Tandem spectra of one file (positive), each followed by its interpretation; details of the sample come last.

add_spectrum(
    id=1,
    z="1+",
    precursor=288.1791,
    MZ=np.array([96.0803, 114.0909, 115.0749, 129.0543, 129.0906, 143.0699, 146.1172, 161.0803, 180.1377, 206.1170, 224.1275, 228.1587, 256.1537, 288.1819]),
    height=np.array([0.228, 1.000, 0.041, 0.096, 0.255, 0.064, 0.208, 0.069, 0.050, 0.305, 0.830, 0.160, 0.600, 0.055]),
    assignment=["C6H10N+", "C6H12NO+", "C6H11O2+", "C6H9O3+", "C7H13O2+", "C7H11O3+", "C7H16NO2+", "C7H13O4+", "C11H18NO+", "C12H16NO2+", "C12H18NO3+", "C12H22NO3+", "C13H22NO4+", "C14H26NO5+ (precursor)"]
)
Likely formula C14H25NO5 ([M+H]+, ion C14H26NO5+). Class: Fatty Acyls. RT = 518 s.
Ranked candidates for C14H25NO5 [M+H]+: COC(=O)CCCCCNC(=O)CCCCCC(=O)O (in silico), p=0.10; COC(=O)CCCCCNC(=O)CCCCC(=O)OC (in silico), p=0.05; none of these, p=0.85

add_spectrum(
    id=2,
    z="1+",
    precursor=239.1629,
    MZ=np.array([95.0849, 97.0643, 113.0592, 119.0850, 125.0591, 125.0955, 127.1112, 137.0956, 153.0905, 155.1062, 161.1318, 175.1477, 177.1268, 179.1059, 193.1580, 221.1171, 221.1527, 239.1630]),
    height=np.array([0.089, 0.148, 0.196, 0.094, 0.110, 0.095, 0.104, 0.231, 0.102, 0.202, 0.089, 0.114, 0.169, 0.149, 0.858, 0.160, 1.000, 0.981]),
    assignment=["C7H11+", "C6H9O+", "C6H9O2+", "C9H11+", "C7H9O2+", "C8H13O+", "C8H15O+", "C9H13O+", "C9H13O2+", "C9H15O2+", "C12H17+", "C13H19+", "C12H17O+", "C11H15O2+", "C13H21O+", "", "C14H21O2+", "C14H23O3+ (precursor)"]
)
Ion formula C14H23O3+; adduct and structure open. RT = 512 s

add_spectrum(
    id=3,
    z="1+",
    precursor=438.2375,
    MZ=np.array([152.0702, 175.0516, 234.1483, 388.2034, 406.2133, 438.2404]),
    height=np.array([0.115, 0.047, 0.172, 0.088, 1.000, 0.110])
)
Not annotated. RT = 515 s

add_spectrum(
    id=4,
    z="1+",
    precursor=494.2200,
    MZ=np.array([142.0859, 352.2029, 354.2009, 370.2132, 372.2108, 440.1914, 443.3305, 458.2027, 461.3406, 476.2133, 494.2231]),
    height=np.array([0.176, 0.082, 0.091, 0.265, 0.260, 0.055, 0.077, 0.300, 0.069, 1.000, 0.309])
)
Unknown. RT = 529 s

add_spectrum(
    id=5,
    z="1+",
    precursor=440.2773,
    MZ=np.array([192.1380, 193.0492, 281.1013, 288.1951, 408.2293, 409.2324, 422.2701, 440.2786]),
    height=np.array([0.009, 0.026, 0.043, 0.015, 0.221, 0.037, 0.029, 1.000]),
    assignment=["C12H18NO+", "C10H9O4+", "", "C18H26NO2+", "C26H32O4+•", "", "", "C27H38NO4+ (precursor)"]
)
Best ion formula, uncertain: C27H38NO4+. RT = 534 s

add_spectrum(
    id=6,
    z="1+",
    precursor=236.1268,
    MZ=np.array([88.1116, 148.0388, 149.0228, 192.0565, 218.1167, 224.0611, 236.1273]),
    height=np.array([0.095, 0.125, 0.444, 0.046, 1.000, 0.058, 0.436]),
    assignment=["C5H14N+", "C8H6NO2+", "C8H5O3+", "", "C13H16NO2+", "", "C13H18NO3+ (precursor)"]
)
Likely formula C13H17NO3 ([M+H]+, ion C13H18NO3+). Class: Benzene and substituted derivatives. RT = 520 s.
Ranked candidates for C13H17NO3 [M+H]+: 2-(2-methylbutylcarbamoyl)benzoic acid, CCC(C)CNC(=O)c1ccccc1C(=O)O, p=0.20; 2-(3-methylbutylcarbamoyl)benzoic acid, CC(C)CCNC(=O)c1ccccc1C(=O)O, p=0.05; none of these, p=0.75

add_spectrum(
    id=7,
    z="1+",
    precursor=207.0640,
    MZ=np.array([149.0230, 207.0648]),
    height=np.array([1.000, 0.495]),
    assignment=["C8H5O3+", "C11H11O4+ (precursor)"]
)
Ion formula C11H11O4+; adduct and structure open. Class: Benzene and substituted derivatives. RT = 520 s

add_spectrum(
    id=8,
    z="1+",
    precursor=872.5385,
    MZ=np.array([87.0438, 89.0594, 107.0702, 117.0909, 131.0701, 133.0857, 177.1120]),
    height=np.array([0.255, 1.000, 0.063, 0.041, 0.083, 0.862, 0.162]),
    assignment=["C4H7O2+", "C4H9O2+", "C4H11O3+", "C6H13O2+", "C6H11O3+", "C6H13O3+", "C8H17O4+"]
)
Likely formula C38H78O20 ([M+NH4]+, ion C38H82NO20+). Class: Organooxygen compounds. RT = 504 s.
Ranked candidates for C38H78O20 [M+NH4]+: OCCOCCOCCOCCOCCOCCOCCOCCOCCOCCOCCOCCOCCOCCOCCOCCOCCOCCOCCO, p=0.61; none of these, p=0.39

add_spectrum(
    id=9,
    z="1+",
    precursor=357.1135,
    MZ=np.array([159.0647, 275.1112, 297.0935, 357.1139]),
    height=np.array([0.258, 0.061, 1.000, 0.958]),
    assignment=["C7H11O4+", "C12H19O7+", "C12H18NaO7+", "C14H22NaO9+ (precursor)"]
)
Likely formula C14H22O9 ([M+Na]+, ion C14H22NaO9+). RT = 531 s.
Ranked candidates for C14H22O9 [M+Na]+: [2-acetyloxy-3-(2,3-diacetyloxypropoxy)propyl] acetate, CC(=O)OCC(COCC(COC(C)=O)OC(C)=O)OC(C)=O, p=0.43; CC(=O)OCC(COC(C)=O)OCC(COC(C)=O)OC(C)=O, p=0.13; CC(=O)OCC(COC(C)=O)OC(COC(C)=O)COC(C)=O, p=0.09; none of these, p=0.35

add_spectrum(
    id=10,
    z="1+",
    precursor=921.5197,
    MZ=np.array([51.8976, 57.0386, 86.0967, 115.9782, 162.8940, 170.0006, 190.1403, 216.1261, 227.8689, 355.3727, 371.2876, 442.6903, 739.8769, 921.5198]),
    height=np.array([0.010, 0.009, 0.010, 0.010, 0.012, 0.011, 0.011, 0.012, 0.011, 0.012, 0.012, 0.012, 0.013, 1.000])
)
Unassigned. RT = 504 s

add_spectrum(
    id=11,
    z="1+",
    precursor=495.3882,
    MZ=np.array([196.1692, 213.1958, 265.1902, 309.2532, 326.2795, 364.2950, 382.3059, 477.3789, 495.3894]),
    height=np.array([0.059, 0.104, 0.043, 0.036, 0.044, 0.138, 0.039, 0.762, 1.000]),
    assignment=["C12H22NO+", "C12H25N2O+", "C15H25N2O2+", "C18H33N2O2+", "C18H36N3O2+", "C21H38N3O2+", "C21H40N3O3+", "C27H49N4O3+", "C27H51N4O4+ (precursor)"]
)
Likely formula C27H50N4O4 ([M+H]+, ion C27H51N4O4+). RT = 507 s

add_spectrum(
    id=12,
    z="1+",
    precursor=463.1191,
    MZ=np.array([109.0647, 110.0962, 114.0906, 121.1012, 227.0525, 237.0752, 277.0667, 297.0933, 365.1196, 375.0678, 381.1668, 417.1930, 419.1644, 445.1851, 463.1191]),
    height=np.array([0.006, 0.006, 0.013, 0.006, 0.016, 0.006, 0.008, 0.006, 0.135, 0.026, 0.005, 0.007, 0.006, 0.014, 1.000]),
    assignment=["C7H9O+", "", "", "C9H13+", "C8H12NaO6+", "C12H13O5+", "C12H14NaO6+", "C12H18NaO7+", "C16H22NaO8+", "C16H16NaO9+", "", "", "", "", "C20H24NaO11+ (precursor)"]
)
Likely formula C20H24O11 ([M+Na]+, ion C20H24NaO11+). Class: Carboxylic acids and derivatives. RT = 532 s.
Ranked candidates for C20H24O11 [M+Na]+: O=C(O)C=CC(=O)OCCOCCOC(=O)c1ccccc1C(=O)OCCOCCO (in silico), p=0.13; none of these, p=0.87

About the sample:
Source given for the study: environmental samples
MS platform: LTQ Orbitrap Elite
Preparation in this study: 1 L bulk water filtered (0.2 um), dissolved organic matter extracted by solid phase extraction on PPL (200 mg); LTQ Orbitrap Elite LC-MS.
Material: bulk seawater dissolved organic matter
Extract: solid phase extraction, PPL 200 mg
Title: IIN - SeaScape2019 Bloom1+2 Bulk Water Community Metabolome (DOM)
